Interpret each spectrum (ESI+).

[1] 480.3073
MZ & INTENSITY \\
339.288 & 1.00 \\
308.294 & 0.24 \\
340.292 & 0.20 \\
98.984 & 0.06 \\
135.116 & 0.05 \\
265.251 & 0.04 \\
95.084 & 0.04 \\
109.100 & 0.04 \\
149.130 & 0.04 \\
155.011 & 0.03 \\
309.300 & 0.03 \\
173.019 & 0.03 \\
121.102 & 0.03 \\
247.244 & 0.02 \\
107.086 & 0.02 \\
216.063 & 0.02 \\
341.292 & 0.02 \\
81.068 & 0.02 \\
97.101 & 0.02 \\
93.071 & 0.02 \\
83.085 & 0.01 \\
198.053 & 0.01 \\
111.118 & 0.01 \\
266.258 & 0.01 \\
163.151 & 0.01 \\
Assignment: LPE 18:1, C23H46NO7P, [M+H]+; lysophosphatidylethanolamine by its class-specific fragments. RT 6.7 min.
Peak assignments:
  339.288: C21H39O3+
  308.294: C20H38NO+
  265.251: C18H33O+
  135.116: C10H15+
  98.984: H4O4P+

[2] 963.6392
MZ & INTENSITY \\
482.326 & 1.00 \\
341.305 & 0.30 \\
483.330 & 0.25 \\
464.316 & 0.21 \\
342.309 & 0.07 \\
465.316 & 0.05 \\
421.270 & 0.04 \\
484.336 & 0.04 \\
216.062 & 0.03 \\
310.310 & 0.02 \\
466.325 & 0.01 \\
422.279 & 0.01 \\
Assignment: Ion formula C46H97N2O14P2+; adduct and structure open. RT 7.2 min.

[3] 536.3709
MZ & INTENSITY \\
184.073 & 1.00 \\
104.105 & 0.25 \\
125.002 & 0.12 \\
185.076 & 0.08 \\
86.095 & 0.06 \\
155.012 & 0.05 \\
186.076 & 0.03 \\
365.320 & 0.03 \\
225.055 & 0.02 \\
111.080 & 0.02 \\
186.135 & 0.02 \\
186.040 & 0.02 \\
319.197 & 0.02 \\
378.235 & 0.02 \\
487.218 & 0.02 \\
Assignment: Level 3: LPC 19:1 | C27H54NO7P | [M+H]+. Double-bond position and branching are not determined. RT 7.2 min.
Peak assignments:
  184.073: C5H15NO4P+

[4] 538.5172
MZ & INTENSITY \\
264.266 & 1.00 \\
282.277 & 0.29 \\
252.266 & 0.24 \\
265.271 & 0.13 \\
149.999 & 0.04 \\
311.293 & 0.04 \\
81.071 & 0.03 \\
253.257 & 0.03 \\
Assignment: Lipid: Cer 18:1;O2/16:0 (C34H67NO3, [M+H]+). RT 12.0 min.
Peak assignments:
  282.277: C18H36NO+
  264.266: C18H34N+
  252.266: C17H34N+

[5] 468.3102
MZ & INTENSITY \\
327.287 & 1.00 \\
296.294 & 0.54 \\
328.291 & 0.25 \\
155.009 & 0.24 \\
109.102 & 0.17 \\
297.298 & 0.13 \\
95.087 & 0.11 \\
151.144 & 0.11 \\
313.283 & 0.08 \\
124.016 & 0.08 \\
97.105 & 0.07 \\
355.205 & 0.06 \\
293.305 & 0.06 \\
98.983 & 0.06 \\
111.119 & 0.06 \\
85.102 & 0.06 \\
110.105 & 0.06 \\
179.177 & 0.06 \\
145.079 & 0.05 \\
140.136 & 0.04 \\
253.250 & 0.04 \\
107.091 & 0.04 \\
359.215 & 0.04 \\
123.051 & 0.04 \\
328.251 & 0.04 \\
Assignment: Level 3: LPE 17:0 | C22H46NO7P | [M+H]+. RT 6.9 min.
Peak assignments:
  327.287: C20H39O3+
  296.294: C19H38NO+
  253.250: C17H33O+
  155.009: C3H8O5P+
  124.016: C2H7NO3P+
  98.983: H4O4P+
  85.102: C6H13+

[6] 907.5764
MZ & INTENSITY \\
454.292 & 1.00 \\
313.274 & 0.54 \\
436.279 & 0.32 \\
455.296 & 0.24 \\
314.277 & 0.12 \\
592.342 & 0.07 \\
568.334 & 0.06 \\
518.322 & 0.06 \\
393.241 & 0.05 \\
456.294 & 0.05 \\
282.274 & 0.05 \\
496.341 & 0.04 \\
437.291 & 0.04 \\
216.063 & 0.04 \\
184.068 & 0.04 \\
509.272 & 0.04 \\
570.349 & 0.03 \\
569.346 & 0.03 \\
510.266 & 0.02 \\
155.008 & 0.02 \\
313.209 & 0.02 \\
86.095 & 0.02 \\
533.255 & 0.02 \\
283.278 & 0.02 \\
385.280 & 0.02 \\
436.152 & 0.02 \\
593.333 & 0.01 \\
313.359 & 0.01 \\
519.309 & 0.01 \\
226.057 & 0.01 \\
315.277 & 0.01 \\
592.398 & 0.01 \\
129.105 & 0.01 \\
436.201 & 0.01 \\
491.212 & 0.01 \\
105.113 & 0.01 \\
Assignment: Ion formula C42H89N2O14P2+; adduct and structure open. RT 6.6 min.
Peak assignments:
  568.334: C23H56NO10P2+
  436.279: C21H43NO6P+

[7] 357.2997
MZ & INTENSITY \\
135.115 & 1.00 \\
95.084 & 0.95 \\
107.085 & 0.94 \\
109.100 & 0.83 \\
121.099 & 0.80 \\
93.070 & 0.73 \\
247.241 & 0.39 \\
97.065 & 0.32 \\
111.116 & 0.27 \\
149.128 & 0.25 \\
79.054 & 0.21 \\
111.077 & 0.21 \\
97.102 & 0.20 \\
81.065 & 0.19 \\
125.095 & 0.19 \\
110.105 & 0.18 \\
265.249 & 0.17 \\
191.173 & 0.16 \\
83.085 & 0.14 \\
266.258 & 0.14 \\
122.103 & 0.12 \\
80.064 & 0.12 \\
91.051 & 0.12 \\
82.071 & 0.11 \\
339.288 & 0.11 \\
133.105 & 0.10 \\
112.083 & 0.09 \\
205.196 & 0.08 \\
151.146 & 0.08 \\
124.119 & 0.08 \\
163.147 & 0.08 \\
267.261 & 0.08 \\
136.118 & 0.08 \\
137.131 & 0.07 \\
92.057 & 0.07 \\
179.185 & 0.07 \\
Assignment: Level 3: C21H40O4 | [M+H]+ | MG 18:1 or isomer. Double-bond position and branching are not determined. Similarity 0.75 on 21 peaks. RT 8.3 min.
Peak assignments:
  339.288: C21H39O3+ loss of H2O
  247.241: C18H31+
  163.147: C12H19+
  151.146: C11H19+
  137.131: C10H17+
  135.115: C10H15+
  125.095: C8H13O+
  111.116: C8H15+
  109.100: C8H13+
  107.085: C8H11+
  97.065: C6H9O+
  95.084: C7H11+
  93.070: C7H9+
  83.085: C6H11+

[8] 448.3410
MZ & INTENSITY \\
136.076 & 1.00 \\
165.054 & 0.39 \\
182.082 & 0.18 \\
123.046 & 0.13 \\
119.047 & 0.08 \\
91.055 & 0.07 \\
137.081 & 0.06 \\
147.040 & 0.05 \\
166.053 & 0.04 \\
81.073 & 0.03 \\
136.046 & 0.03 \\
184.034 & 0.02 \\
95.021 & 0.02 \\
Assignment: C27H45NO4, [M+H]+, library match (level 2). SMILES C(CCCCCCCCCCC)CCCCCC(=O)NC(Cc1ccc(O)cc1)C(=O)O Branching and double-bond position are not determined by this spectrum. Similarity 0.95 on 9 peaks. RT 8.4 min.
Peak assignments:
  165.054: C9H9O3+
  136.076: C8H10NO+

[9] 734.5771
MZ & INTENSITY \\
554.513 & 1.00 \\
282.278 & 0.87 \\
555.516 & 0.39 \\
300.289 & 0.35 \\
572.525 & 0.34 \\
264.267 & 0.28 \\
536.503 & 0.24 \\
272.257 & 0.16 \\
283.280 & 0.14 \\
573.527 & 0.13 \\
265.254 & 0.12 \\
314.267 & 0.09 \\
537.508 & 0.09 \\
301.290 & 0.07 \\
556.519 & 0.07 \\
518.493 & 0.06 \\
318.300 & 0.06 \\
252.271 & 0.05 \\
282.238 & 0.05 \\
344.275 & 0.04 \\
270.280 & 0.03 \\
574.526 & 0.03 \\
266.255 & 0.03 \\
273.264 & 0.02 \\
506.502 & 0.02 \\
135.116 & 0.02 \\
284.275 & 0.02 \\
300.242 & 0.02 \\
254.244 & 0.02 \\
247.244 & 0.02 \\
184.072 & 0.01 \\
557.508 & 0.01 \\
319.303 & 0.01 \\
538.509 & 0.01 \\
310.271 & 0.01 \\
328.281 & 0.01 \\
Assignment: C40H80NO10+; most likely C40H79NO10 as [M+H]+. No structure assigned. Class: Sphingolipids. RT 9.9 min.
Peak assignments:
  572.525: C34H70NO5+
  554.513: C34H68NO4+
  536.503: C34H66NO3+
  318.300: C18H40NO3+
  314.267: C18H36NO3+
  300.289: C18H38NO2+
  282.278: C18H36NO+
  272.257: C16H34NO2+
  264.267: C18H34N+

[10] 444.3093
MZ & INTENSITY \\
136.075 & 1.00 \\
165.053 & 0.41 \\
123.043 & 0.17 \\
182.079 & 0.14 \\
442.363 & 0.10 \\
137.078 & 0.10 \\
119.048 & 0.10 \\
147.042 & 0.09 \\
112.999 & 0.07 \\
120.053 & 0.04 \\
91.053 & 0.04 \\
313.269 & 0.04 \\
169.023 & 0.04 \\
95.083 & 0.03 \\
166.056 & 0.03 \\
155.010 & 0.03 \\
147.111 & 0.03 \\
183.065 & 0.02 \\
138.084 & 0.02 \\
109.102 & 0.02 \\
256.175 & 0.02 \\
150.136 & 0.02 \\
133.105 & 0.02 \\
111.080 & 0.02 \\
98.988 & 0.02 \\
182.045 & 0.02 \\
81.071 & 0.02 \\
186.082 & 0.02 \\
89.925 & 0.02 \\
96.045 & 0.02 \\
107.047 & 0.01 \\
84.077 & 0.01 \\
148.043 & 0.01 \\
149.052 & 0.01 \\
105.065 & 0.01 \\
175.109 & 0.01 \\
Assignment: FA 18:2 amide of tyrosine, C27H41NO4, [M+H]+ (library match). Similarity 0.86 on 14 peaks. RT 7.5 min.
Peak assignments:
  182.079: C9H12NO3+
  165.053: C9H9O3+
  147.042: C9H7O2+
  136.075: C8H10NO+
  123.043: C7H7O2+
  119.048: C8H7O+
  91.053: C7H7+

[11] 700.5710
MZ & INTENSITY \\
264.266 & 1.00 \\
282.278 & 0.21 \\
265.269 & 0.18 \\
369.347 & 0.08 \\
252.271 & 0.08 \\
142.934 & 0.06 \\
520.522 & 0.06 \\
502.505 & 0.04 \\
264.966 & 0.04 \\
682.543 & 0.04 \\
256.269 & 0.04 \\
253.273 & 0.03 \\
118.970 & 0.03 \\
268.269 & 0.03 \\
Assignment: Fragments are those of a hexosylceramide. Mass fits HexCer 18:1;O2/16:0, C40H77NO8, as [M+H]+. RT 10.6 min.
Peak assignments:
  282.278: C18H36NO+
  264.266: C18H34N+

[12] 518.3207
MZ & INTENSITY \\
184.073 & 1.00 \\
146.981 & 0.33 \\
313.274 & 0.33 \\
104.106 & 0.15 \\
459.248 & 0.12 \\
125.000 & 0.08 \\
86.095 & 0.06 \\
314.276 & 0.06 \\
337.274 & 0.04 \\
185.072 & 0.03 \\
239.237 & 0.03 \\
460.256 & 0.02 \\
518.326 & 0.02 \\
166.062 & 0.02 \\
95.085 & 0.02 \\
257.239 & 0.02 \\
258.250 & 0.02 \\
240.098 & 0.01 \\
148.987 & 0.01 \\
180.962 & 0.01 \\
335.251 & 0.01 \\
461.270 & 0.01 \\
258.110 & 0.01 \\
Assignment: Ion formula C24H50NNaO7P+; adduct and structure open. RT 6.6 min.
Peak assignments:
  459.248: C21H41NaO7P+ loss of C3H9N
  313.274: C19H37O3+
  146.981: C2H5NaO4P+
  104.106: C5H14NO+
  86.095: C5H12N+

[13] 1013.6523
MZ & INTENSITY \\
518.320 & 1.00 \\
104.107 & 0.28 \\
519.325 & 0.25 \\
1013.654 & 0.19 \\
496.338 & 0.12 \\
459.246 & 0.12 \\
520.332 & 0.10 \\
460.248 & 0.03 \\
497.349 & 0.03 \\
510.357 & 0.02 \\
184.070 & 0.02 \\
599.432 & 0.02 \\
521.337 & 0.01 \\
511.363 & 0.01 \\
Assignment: Ion formula C48H100N2NaO14P2+; adduct and structure open. Class: Glycerophospholipids. RT 6.7 min.
Peak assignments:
  1013.654: C48H100N2NaO14P2+ (precursor)
  104.107: C5H14NO+

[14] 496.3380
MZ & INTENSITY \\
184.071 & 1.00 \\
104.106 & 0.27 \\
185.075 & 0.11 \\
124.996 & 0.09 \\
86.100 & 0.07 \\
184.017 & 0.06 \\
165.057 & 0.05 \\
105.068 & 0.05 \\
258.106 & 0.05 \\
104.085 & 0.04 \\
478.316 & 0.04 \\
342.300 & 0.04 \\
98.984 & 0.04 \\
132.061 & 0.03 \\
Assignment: Lipid: LPC 16:0 (C24H50NO7P, [M+H]+). RT 7.6 min.
Peak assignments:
  184.071: C9H12O4+•
  105.068: C8H9+
  104.106: C5H14NO+

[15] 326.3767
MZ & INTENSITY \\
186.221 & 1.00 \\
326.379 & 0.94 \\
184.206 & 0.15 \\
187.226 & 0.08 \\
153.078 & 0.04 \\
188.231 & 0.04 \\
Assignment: [M]+ of C22H48N: Didecyl-dimethylammonium, CCCCCCCCCC[N+](C)(C)CCCCCCCCCC, or an isomer much like it. Class: Organonitrogen compounds. RT 9.2 min.
Possible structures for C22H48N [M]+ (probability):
  48% Didecyl-dimethylammonium, CCCCCCCCCC[N+](C)(C)CCCCCCCCCC
  52% not listed
Peak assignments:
  326.379: C22H48N+ (precursor)
  186.221: C12H28N+
  184.206: C12H26N+

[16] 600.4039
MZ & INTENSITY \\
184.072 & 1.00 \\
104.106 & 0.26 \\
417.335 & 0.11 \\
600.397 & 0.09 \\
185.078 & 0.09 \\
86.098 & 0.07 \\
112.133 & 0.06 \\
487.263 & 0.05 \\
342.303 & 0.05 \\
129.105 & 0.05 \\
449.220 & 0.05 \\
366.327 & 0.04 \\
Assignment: lysophosphatidylcholine; LPC 24:4; C32H58NO7P; [M+H]+. RT 7.5 min.
Peak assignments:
  600.397: C32H59NO7P+ (precursor)
  417.335: C27H45O3+
  184.072: C5H15NO4P+
  104.106: C5H14NO+

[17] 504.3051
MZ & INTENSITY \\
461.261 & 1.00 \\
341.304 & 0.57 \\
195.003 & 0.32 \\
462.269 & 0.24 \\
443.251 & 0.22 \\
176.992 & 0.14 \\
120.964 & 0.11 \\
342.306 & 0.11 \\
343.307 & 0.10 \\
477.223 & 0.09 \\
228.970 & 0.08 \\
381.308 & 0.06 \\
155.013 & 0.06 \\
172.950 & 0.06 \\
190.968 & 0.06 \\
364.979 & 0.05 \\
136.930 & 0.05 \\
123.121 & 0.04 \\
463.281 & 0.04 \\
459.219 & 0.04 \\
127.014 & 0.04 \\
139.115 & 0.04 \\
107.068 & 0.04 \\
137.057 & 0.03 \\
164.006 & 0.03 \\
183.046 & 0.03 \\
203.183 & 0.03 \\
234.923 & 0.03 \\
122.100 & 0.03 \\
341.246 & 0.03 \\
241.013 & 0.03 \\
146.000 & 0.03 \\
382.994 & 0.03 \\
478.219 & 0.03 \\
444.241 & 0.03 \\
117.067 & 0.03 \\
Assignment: [M+Na]+ of C23H48NO7P. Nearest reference: LPE 18:0; the fit is partial. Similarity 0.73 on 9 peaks. RT 7.2 min.
Peak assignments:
  461.261: C21H43NaO7P+ loss of C2H5N
  443.251: C21H41NaO6P+ loss of C2H7NO
  341.304: C21H41O3+
  195.003: C3H9NaO6P+
  176.992: C3H7NaO5P+
  146.000: C4H5NO3P+

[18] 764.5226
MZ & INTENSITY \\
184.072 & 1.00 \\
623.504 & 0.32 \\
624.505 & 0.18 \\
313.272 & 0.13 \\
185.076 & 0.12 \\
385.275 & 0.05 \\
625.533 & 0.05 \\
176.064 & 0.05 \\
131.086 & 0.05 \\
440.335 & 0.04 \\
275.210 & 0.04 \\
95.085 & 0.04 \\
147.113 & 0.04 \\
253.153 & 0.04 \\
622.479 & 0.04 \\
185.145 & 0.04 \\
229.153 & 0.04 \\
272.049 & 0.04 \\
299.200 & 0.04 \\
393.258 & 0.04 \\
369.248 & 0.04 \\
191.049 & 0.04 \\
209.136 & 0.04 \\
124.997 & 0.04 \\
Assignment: Ion formula C43H75NO8P+; adduct and structure open. RT 8.6 min.
Peak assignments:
  623.504: C41H67O4+
  440.335: C25H46NO5+
  313.272: C19H37O3+
  184.072: C5H15NO4P+
  131.086: C10H11+
  95.085: C7H11+

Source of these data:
Sample origin: Mus musculus
Instrument: maXis
Preparation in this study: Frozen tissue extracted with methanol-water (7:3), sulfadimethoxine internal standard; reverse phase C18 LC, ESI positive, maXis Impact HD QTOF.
Sample: extract: methanol-water (7:3); treatment: gavage of Glycocholic acid; background: antibiotic treated (ampicillin, vancomycin, neomycin, metronidazole); material: jejunum; method: C18 reverse phase, ESI positive, maXis Impact HD; health: healthy
Data set: Antibiotic Mice All Tissue
